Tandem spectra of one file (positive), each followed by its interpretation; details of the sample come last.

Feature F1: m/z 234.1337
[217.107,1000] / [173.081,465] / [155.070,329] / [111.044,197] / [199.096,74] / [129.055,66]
Ion formula C10H20NO5+; adduct and structure open. tR 309 s.
Peak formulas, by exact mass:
- 217.107: C10H17O5+ (NH3 lost)
- 199.096: C10H15O4+ (H2O + NH3 lost)
- 173.081: C8H13O4+ (C2H7NO lost)
- 155.070: C8H11O3+ (C2H9NO2 lost)
- 129.055: C6H9O3+
- 111.044: C6H7O2+

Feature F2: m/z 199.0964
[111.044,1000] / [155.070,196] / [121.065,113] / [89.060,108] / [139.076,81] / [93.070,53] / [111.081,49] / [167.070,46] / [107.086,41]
Ion formula C10H15O4+; adduct and structure open. tR 296 s.
Peak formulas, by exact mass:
- 167.070: C9H11O3+ (CH4O lost)
- 155.070: C8H11O3+ (C2H4O lost)
- 139.076: C8H11O2+ (C2H4O2 lost)
- 121.065: C8H9O+ (C2H6O3 lost)
- 111.081: C7H11O+ (C3H4O3 lost)
- 111.044: C6H7O2+ (C4H8O2 lost)
- 107.086: C8H11+ (C2H4O4 lost)
- 93.070: C7H9+
- 89.060: C4H9O2+

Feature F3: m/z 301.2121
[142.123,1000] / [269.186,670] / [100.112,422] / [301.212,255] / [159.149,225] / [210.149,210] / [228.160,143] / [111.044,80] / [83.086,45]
Ion C15H29N2O4+, likely [M+H]+ of C15H28N2O4; structure open. Class: Fatty Acyls. tR 297 s.
Structure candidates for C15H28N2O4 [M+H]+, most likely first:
- CC(=O)NCCCCCCNC(=O)CCCCCC(=O)O (in silico), p=6%
- COC(=O)CCCCC(=O)NCCCCCCNC(C)=O (in silico), p=6%
- other, p=88%
Peak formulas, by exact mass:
- 301.212: C15H29N2O4+ precursor
- 269.186: C14H25N2O3+ (CH4O lost)
- 228.160: C12H22NO3+ (C3H7NO lost)
- 210.149: C12H20NO2+ (C3H9NO2 lost)
- 159.149: C8H19N2O+
- 142.123: C8H16NO+
- 111.044: C6H7O2+
- 100.112: C6H14N+
- 83.086: C6H11+

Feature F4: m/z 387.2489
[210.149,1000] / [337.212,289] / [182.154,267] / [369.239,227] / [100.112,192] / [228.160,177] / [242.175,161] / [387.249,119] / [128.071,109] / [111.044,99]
Ion formula C19H35N2O6+; adduct and structure open. tR 326 s.
Peak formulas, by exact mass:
- 387.249: C19H35N2O6+ precursor
- 369.239: C19H33N2O5+ (H2O lost)
- 337.212: C18H29N2O4+ (CH6O2 lost)
- 242.175: C13H24NO3+
- 228.160: C12H22NO3+
- 210.149: C12H20NO2+
- 182.154: C11H20NO+
- 128.071: C6H10NO2+
- 111.044: C6H7O2+
- 100.112: C6H14N+

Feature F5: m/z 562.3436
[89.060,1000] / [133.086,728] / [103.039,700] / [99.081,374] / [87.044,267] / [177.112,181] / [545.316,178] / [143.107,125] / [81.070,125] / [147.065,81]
Ion C24H52NO13+, likely [M+NH4]+ of C24H48O13; structure open. tR 325 s.
Peak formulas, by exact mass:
- 545.316: C24H49O13+ (NH3 lost)
- 177.112: C8H17O4+
- 147.065: C6H11O4+
- 143.107: C8H15O2+
- 133.086: C6H13O3+
- 103.039: C4H7O3+
- 99.081: C6H11O+
- 89.060: C4H9O2+
- 87.044: C4H7O2+
- 81.070: C6H9+

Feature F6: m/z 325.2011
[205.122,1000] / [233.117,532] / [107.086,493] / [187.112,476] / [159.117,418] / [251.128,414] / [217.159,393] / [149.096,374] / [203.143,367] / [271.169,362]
Ion formula C18H29O5+; adduct and structure open. tR 332 s.
Peak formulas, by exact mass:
- 271.169: C18H23O2+ (3 H2O lost)
- 251.128: C14H19O4+ (C4H10O lost)
- 217.159: C15H21O+
- 205.122: C13H17O2+
- 203.143: C14H19O+
- 159.117: C12H15+
- 149.096: C10H13O+
- 107.086: C8H11+

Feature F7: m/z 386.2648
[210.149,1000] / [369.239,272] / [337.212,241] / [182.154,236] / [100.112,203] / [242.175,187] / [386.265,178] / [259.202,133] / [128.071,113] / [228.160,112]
Ion C19H36N3O5+, likely [M+H]+ of C19H35N3O5; structure open. tR 290 s.
Peak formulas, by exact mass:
- 386.265: C19H36N3O5+ precursor
- 369.239: C19H33N2O5+ (NH3 lost)
- 337.212: C18H29N2O4+ (CH7NO lost)
- 259.202: C13H27N2O3+
- 242.175: C13H24NO3+
- 228.160: C12H22NO3+
- 210.149: C12H20NO2+
- 182.154: C11H20NO+
- 128.071: C6H10NO2+
- 100.112: C6H14N+

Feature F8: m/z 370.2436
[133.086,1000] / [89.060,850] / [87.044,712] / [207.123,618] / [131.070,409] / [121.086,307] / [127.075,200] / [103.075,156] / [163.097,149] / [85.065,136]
Ion C16H36NO8+, likely [M+NH4]+ of C16H32O8; structure open. tR 291 s.
Peak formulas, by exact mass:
- 207.123: C9H19O5+
- 163.097: C7H15O4+
- 133.086: C6H13O3+
- 131.070: C6H11O3+
- 127.075: C7H11O2+
- 121.086: C5H13O3+
- 103.075: C5H11O2+
- 89.060: C4H9O2+
- 87.044: C4H7O2+
- 85.065: C5H9O+

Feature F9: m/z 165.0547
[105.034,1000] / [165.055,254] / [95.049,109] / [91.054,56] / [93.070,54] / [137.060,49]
Ion formula C9H9O3+; adduct and structure open. tR 333 s.
Peak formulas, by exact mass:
- 165.055: C9H9O3+ precursor
- 137.060: C8H9O2+ (CO lost)
- 105.034: C7H5O+ (C2H4O2 lost)
- 95.049: C6H7O+ (C3H2O2 lost)
- 93.070: C7H9+ (C2O3 lost)
- 91.054: C7H7+ (C2H2O3 lost)

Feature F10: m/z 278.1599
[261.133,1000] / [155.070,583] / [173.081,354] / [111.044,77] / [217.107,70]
Ion formula C12H24NO6+; adduct and structure open. tR 309 s.
Peak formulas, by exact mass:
- 261.133: C12H21O6+ (NH3 lost)
- 217.107: C10H17O5+ (C2H7NO lost)
- 173.081: C8H13O4+
- 111.044: C6H7O2+

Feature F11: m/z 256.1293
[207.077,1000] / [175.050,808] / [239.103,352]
Ion C11H18N3O4+, likely [M+NH4]+ of C11H14N2O4; structure open. Class: Benzene and substituted derivatives. tR 305 s.
Structure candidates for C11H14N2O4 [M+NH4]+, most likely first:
- Obtucarbamate A, COC(=O)Nc1ccc(C)c(NC(=O)OC)c1, p=21%
- Obtucarbamate B, COC(=O)Nc1cccc(NC(=O)OC)c1C, p=4%
- other, p=75%
Peak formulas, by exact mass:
- 239.103: C11H15N2O4+ (NH3 lost)
- 207.077: C10H11N2O3+ (CH7NO lost)
- 175.050: C9H7N2O2+ (C2H11NO2 lost)

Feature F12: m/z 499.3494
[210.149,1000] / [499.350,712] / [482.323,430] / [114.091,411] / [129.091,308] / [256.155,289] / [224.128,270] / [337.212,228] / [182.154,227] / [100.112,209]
Ion C25H47N4O6+, likely [M+H]+ of C25H46N4O6; structure open. Class: Fatty Acyls. tR 322 s.
Peak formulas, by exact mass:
- 499.350: C25H47N4O6+ precursor
- 482.323: C25H44N3O6+ (NH3 lost)
- 337.212: C18H29N2O4+
- 256.155: C13H22NO4+
- 224.128: C12H18NO3+
- 210.149: C12H20NO2+
- 182.154: C11H20NO+
- 129.091: C7H13O2+
- 114.091: C6H12NO+
- 100.112: C6H14N+

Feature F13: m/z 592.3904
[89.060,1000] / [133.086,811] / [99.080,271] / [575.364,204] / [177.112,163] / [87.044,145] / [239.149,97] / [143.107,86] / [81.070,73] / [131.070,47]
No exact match. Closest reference: dodecaethylene glycol, OCCOCCOCCOCCOCCOCCOCCOCCOCCOCCOCCOCCO ([M+NH4]+ 564.3590), shifted by +28.0313 (+C2H4). That gives C26H54O13 ([M+NH4]+). The scaffold is a hypothesis. tR 325 s.
Peak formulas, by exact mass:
- 575.364: C26H55O13+ (NH3 lost)
- 177.112: C8H17O4+
- 133.086: C6H13O3+
- 131.070: C6H11O3+
- 89.060: C4H9O2+
- 87.044: C4H7O2+

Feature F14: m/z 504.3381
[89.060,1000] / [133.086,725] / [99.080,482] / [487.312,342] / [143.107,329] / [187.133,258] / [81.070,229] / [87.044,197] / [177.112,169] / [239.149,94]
Ion C22H50NO11+, likely [M+NH4]+ of C22H46O11; structure open. Class: Organooxygen compounds. tR 310 s.
Peak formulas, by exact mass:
- 487.312: C22H47O11+ (NH3 lost)
- 239.149: C10H23O6+
- 187.133: C10H19O3+
- 177.112: C8H17O4+
- 143.107: C8H15O2+
- 133.086: C6H13O3+
- 99.080: C6H11O+
- 89.060: C4H9O2+
- 87.044: C4H7O2+
- 81.070: C6H9+

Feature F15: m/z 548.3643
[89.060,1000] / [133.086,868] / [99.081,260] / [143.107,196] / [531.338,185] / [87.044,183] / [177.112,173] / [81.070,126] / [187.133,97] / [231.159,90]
Ion C24H54NO12+, likely [M+NH4]+ of C24H50O12; structure open. Class: Organooxygen compounds. tR 323 s.
Peak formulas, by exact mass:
- 531.338: C24H51O12+ (NH3 lost)
- 231.159: C12H23O4+
- 187.133: C10H19O3+
- 177.112: C8H17O4+
- 143.107: C8H15O2+
- 133.086: C6H13O3+
- 99.081: C6H11O+
- 89.060: C4H9O2+
- 87.044: C4H7O2+
- 81.070: C6H9+

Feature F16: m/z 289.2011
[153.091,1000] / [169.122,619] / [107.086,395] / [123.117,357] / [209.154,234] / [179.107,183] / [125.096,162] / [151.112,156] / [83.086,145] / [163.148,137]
Ion C15H29O5+, likely [M+H]+ of C15H28O5; structure open. tR 298 s.
Peak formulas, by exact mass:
- 209.154: C13H21O2+ (C2H8O3 lost)
- 169.122: C10H17O2+
- 163.148: C12H19+
- 153.091: C9H13O2+
- 151.112: C10H15O+
- 125.096: C8H13O+
- 123.117: C9H15+
- 107.086: C8H11+
- 83.086: C6H11+

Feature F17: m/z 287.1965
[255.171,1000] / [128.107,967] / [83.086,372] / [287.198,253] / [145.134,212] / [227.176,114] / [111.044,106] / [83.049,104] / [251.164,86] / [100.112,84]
Ion formula C14H27N2O4+; adduct and structure open. tR 290 s.
Peak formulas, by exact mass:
- 287.198: C14H27N2O4+ precursor
- 255.171: C13H23N2O3+ (CH4O lost)
- 227.176: C12H23N2O2+ (C2H4O2 lost)
- 145.134: C7H17N2O+
- 128.107: C7H14NO+
- 111.044: C6H7O2+
- 100.112: C6H14N+
- 83.086: C6H11+
- 83.049: C5H7O+

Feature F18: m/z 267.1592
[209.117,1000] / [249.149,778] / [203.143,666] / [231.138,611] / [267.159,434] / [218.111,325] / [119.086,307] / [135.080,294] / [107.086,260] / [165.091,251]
Ion formula C15H23O4+; adduct and structure open. tR 322 s.
Peak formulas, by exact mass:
- 267.159: C15H23O4+ precursor
- 249.149: C15H21O3+ (H2O lost)
- 231.138: C15H19O2+ (2 H2O lost)
- 209.117: C12H17O3+ (C3H6O lost)
- 203.143: C14H19O+ (CH2O2 + H2O lost)
- 165.091: C10H13O2+
- 135.080: C9H11O+
- 119.086: C9H11+
- 107.086: C8H11+

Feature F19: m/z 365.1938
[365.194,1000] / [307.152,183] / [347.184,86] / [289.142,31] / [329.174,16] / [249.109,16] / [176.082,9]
Ion C18H30NaO6+, likely [M+Na]+ of C18H30O6; structure open. tR 323 s.
Structure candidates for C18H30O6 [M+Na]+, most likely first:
- 2,3-Dinor-TXB2 (LMFA03030003), CCCCCC(O)C=CC1OC(O)CC(O)C1CC=CCC(=O)O, p=6%
- 2,3-Dinor-6-keto-prostaglandin F1 a, CCCCCC(O)C=CC1C(O)CC(O)C1CC(=O)CCC(=O)O, p=5%
- other, p=89%
Peak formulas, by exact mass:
- 365.194: C18H30NaO6+ precursor
- 347.184: C18H28NaO5+ (H2O lost)
- 307.152: C15H24NaO5+ (C3H6O lost)
- 289.142: C15H22NaO4+ (C3H8O2 lost)
- 249.109: C12H18NaO4+

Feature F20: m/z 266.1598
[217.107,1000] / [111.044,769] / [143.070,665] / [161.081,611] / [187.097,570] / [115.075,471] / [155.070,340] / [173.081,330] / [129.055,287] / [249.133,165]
Ion C11H24NO6+, likely [M+NH4]+ of C11H20O6; structure open. tR 308 s.
Structure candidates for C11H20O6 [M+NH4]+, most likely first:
- 6-O-[2-(2-hydroxyethoxy)ethyl] 1-O-methyl hexanedioate, COC(=O)CCCCC(=O)OCCOCCO (in silico), p=15%
- O=C(O)CCCCCC(=O)OCCOCCO (in silico), p=3%
- other, p=82%
Peak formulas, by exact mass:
- 249.133: C11H21O6+ (NH3 lost)
- 217.107: C10H17O5+ (CH7NO lost)
- 187.097: C9H15O4+ (C2H9NO2 lost)
- 173.081: C8H13O4+ (C3H11NO2 lost)
- 161.081: C7H13O4+
- 155.070: C8H11O3+
- 143.070: C7H11O3+
- 129.055: C6H9O3+
- 115.075: C6H11O2+
- 111.044: C6H7O2+

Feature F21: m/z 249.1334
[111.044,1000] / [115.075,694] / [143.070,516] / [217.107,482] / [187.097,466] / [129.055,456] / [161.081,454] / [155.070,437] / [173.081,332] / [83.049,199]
Ion C11H21O6+, likely [M+H]+ of C11H20O6; structure open. tR 328 s.
Structure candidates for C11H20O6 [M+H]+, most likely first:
- 6-O-[2-(2-hydroxyethoxy)ethyl] 1-O-methyl hexanedioate, COC(=O)CCCCC(=O)OCCOCCO (in silico), p=13%
- O=C(O)CCCCCC(=O)OCCOCCO (in silico), p=4%
- other, p=83%
Peak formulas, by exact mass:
- 217.107: C10H17O5+ (CH4O lost)
- 187.097: C9H15O4+ (C2H6O2 lost)
- 173.081: C8H13O4+ (C3H8O2 lost)
- 161.081: C7H13O4+ (C4H8O2 lost)
- 155.070: C8H11O3+ (C3H10O3 lost)
- 143.070: C7H11O3+
- 129.055: C6H9O3+
- 115.075: C6H11O2+
- 111.044: C6H7O2+
- 83.049: C5H7O+

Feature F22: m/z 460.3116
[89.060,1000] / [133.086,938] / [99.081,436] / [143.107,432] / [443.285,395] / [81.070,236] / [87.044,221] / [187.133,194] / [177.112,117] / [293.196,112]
Ion C20H46NO10+, likely [M+NH4]+ of C20H42O10; structure open. Class: Organooxygen compounds. tR 303 s.
Peak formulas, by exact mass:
- 443.285: C20H43O10+ (NH3 lost)
- 187.133: C10H19O3+
- 177.112: C8H17O4+
- 143.107: C8H15O2+
- 133.086: C6H13O3+
- 99.081: C6H11O+
- 89.060: C4H9O2+
- 87.044: C4H7O2+
- 81.070: C6H9+

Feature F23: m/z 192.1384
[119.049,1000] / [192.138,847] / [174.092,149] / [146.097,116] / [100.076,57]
C12H17NO, seen as [M+H]+; assigned to DEET, CCN(CC)C(=O)c1cccc(C)c1. Class: Benzene and substituted derivatives. tR 323 s.
Structure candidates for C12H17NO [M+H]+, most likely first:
- DEET, CCN(CC)C(=O)c1cccc(C)c1, p=93%
- other, p=7%
Peak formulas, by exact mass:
- 192.138: C12H18NO+ precursor
- 146.097: C10H12N+ (C2H6O lost)
- 119.049: C8H7O+ (C4H11N lost)
- 100.076: C5H10NO+ (C7H8 lost)

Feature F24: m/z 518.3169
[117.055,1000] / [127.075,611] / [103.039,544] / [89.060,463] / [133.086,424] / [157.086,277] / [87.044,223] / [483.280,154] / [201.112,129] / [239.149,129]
Ion C22H48NO12+, likely [M+NH4]+ of C22H44O12; structure open. Class: Carboxylic acids and derivatives. tR 299 s.
Structure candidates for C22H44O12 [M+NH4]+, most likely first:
- COC(=O)CCOCCOCCOCCOCCOCCOCCOCCOCCOCCO, p=25%
- COCCOCCOCCOCCOCCOCCOCCOCCOCCOCC(=O)OC, p=7%
- CCOC(=O)COCCOCCOCCOCCOCCOCCOCCOCCOCCO (in silico), p=4%
- other, p=64%
Peak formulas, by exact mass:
- 483.280: C22H43O11+ (H2O + NH3 lost)
- 239.149: C10H23O6+
- 201.112: C10H17O4+
- 157.086: C8H13O3+
- 133.086: C6H13O3+
- 127.075: C7H11O2+
- 117.055: C5H9O3+
- 103.039: C4H7O3+
- 89.060: C4H9O2+
- 87.044: C4H7O2+

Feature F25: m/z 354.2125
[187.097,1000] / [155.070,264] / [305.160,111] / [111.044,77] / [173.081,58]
Ion C15H32NO8+, likely [M+NH4]+ of C15H28O8; structure open. tR 332 s.
Structure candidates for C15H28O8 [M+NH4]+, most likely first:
- COC(=O)CCCCC(=O)OCCOCCOCCOCCO (in silico), p=7%
- O=C(O)CCCCCC(=O)OCCOCCOCCOCCO (in silico), p=4%
- other, p=89%
Peak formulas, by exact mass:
- 305.160: C14H25O7+ (CH7NO lost)
- 187.097: C9H15O4+
- 173.081: C8H13O4+
- 155.070: C8H11O3+
- 111.044: C6H7O2+

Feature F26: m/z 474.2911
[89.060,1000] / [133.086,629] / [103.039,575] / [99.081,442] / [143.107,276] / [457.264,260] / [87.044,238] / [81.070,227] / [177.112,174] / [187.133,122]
Ion C20H44NO11+, likely [M+NH4]+ of C20H40O11; structure open. tR 307 s.
Peak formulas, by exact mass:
- 457.264: C20H41O11+ (NH3 lost)
- 187.133: C10H19O3+
- 177.112: C8H17O4+
- 143.107: C8H15O2+
- 133.086: C6H13O3+
- 103.039: C4H7O3+
- 99.081: C6H11O+
- 89.060: C4H9O2+
- 87.044: C4H7O2+
- 81.070: C6H9+

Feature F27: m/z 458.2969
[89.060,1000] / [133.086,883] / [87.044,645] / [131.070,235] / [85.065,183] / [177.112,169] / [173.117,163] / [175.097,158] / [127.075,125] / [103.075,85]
Ion C20H44NO10+, likely [M+NH4]+ of C20H40O10; structure open. tR 317 s.
Peak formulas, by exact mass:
- 177.112: C8H17O4+
- 175.097: C8H15O4+
- 173.117: C9H17O3+
- 133.086: C6H13O3+
- 131.070: C6H11O3+
- 127.075: C7H11O2+
- 103.075: C5H11O2+
- 89.060: C4H9O2+
- 87.044: C4H7O2+
- 85.065: C5H9O+

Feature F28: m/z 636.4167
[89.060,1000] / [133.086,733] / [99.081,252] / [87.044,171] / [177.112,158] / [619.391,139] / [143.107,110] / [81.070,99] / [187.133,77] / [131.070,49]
Ion C28H62NO14+, likely [M+NH4]+ of C28H58O14; structure open. tR 334 s.
Peak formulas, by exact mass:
- 619.391: C28H59O14+ (NH3 lost)
- 187.133: C10H19O3+
- 177.112: C8H17O4+
- 143.107: C8H15O2+
- 133.086: C6H13O3+
- 131.070: C6H11O3+
- 99.081: C6H11O+
- 89.060: C4H9O2+
- 87.044: C4H7O2+
- 81.070: C6H9+

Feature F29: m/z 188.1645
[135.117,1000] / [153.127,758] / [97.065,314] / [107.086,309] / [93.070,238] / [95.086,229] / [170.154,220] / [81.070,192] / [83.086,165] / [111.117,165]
Ion formula C10H22NO2+; adduct and structure open. tR 310 s.
Peak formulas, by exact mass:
- 170.154: C10H20NO+ (H2O lost)
- 153.127: C10H17O+ (H2O + NH3 lost)
- 135.117: C10H15+ (2 H2O + NH3 lost)
- 111.117: C8H15+ (C2H7NO2 lost)
- 107.086: C8H11+ (C2H11NO2 lost)
- 97.065: C6H9O+ (C4H13NO lost)
- 95.086: C7H11+ (C3H11NO2 lost)
- 93.070: C7H9+ (C3H13NO2 lost)
- 83.086: C6H11+
- 81.070: C6H9+

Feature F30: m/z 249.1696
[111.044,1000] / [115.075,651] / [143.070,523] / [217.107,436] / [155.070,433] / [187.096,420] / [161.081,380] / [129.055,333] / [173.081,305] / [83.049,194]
Ion C12H25O5+, likely [M+H]+ of C12H24O5; structure open. tR 303 s.
Peak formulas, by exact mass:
- 187.096: C9H15O4+ (C3H10O lost)
- 161.081: C7H13O4+ (C5H12O lost)
- 129.055: C6H9O3+
- 115.075: C6H11O2+
- 111.044: C6H7O2+
- 83.049: C5H7O+

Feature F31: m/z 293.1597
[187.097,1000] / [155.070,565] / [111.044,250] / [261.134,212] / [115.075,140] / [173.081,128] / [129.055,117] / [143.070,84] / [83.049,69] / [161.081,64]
Ion C13H25O7+, likely [M+H]+ of C13H24O7; structure open. tR 316 s.
Peak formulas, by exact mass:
- 261.134: C12H21O6+ (CH4O lost)
- 187.097: C9H15O4+
- 173.081: C8H13O4+
- 161.081: C7H13O4+
- 155.070: C8H11O3+
- 143.070: C7H11O3+
- 129.055: C6H9O3+
- 115.075: C6H11O2+
- 111.044: C6H7O2+
- 83.049: C5H7O+

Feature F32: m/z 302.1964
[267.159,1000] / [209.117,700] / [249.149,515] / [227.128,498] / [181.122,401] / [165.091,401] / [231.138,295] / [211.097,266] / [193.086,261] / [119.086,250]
Ion C15H28NO5+, likely [M+NH4]+ of C15H24O5; structure open. tR 321 s.
Peak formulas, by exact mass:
- 267.159: C15H23O4+ (H2O + NH3 lost)
- 249.149: C15H21O3+ (2 H2O + NH3 lost)
- 231.138: C15H19O2+ (H9NO3 lost)
- 227.128: C12H19O4+ (C3H9NO lost)
- 209.117: C12H17O3+ (C3H11NO2 lost)
- 181.122: C11H17O2+
- 165.091: C10H13O2+
- 119.086: C9H11+

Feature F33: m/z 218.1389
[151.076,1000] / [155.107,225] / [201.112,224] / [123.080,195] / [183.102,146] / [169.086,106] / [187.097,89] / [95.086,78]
Ion formula C10H20NO4+; adduct and structure open. tR 334 s.
Peak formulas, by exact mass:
- 201.112: C10H17O4+ (NH3 lost)
- 187.097: C9H15O4+ (CH5N lost)
- 183.102: C10H15O3+ (H2O + NH3 lost)
- 169.086: C9H13O3+ (CH7NO lost)
- 155.107: C9H15O2+ (CH5NO2 lost)
- 151.076: C9H11O2+ (CH9NO2 lost)
- 123.080: C8H11O+ (C2H9NO3 lost)
- 95.086: C7H11+

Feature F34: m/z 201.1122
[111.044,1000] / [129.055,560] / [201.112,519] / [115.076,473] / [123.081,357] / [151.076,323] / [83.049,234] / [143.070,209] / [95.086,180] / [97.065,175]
Ion formula C10H17O4+; adduct and structure open. Possibly formed in the source. tR 319 s.
Peak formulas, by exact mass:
- 201.112: C10H17O4+ precursor
- 151.076: C9H11O2+ (CH6O2 lost)
- 143.070: C7H11O3+ (C3H6O lost)
- 129.055: C6H9O3+ (C4H8O lost)
- 123.081: C8H11O+ (C2H6O3 lost)
- 115.076: C6H11O2+ (C4H6O2 lost)
- 111.044: C6H7O2+ (C4H10O2 lost)
- 97.065: C6H9O+
- 95.086: C7H11+
- 83.049: C5H7O+

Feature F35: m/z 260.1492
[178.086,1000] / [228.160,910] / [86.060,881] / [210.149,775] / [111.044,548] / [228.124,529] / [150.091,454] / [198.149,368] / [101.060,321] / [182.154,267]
Ion formula C12H22NO5+; adduct and structure open. tR 293 s.
Peak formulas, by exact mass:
- 228.124: C11H18NO4+ (CH4O lost)
- 198.149: C11H20NO2+ (CH2O3 lost)
- 182.154: C11H20NO+ (CH2O4 lost)
- 178.086: C10H12NO2+ (C2H10O3 lost)
- 150.091: C9H12NO+
- 111.044: C6H7O2+
- 101.060: C5H9O2+
- 86.060: C4H8NO+

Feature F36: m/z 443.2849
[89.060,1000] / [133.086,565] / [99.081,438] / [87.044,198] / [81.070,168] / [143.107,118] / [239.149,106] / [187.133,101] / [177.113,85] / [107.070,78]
Ion C20H43O10+, likely [M+H]+ of C20H42O10; structure open. Class: Organooxygen compounds. tR 296 s.
Structure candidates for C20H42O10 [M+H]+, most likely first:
- CCC(CO)(COCCOCCOCCO)COCCOCCOCCOCCO (in silico), p=8%
- CCC(COCCOCCO)(COCCOCCO)COCCOCCOCCO, p=7%
- CCC(O)COCCOCCOCCOCCOCCOCCOCCOCCO, p=4%
- OCCOCCOCCOCCOCCCCC(O)COCCOCCOCCO (in silico), p=3%
- other, p=78%
Peak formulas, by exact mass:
- 239.149: C10H23O6+
- 187.133: C10H19O3+
- 177.113: C8H17O4+
- 143.107: C8H15O2+
- 133.086: C6H13O3+
- 107.070: C4H11O3+
- 99.081: C6H11O+
- 89.060: C4H9O2+
- 87.044: C4H7O2+
- 81.070: C6H9+

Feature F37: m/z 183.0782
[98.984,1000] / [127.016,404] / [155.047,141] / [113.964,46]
C6H15O4P, seen as [M+H]+; assigned to Triethyl phosphate, CCOP(=O)(OCC)OCC. Class: Organic phosphoric acids and derivatives. tR 331 s.
Structure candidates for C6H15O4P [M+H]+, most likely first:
- Triethyl phosphate, CCOP(=O)(OCC)OCC, p=98%
- other, p=2%
Peak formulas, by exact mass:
- 155.047: C4H12O4P+ (C2H4 lost)
- 127.016: C2H8O4P+ (C4H8 lost)
- 98.984: H4O4P+ (C6H12 lost)

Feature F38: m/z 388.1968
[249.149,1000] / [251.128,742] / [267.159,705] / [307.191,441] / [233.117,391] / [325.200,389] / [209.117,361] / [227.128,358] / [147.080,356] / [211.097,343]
Ion formula C18H30NO8+; adduct and structure open. tR 318 s.
Peak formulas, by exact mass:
- 267.159: C15H23O4+
- 251.128: C14H19O4+
- 249.149: C15H21O3+
- 227.128: C12H19O4+
- 211.097: C11H15O4+
- 209.117: C12H17O3+
- 147.080: C10H11O+

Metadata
Source given for the study: environmental samples
MS platform: Q Exactive
This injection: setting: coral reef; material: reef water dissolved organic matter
Title: Moorea2021 Diel PearlJam Recharge
Accession: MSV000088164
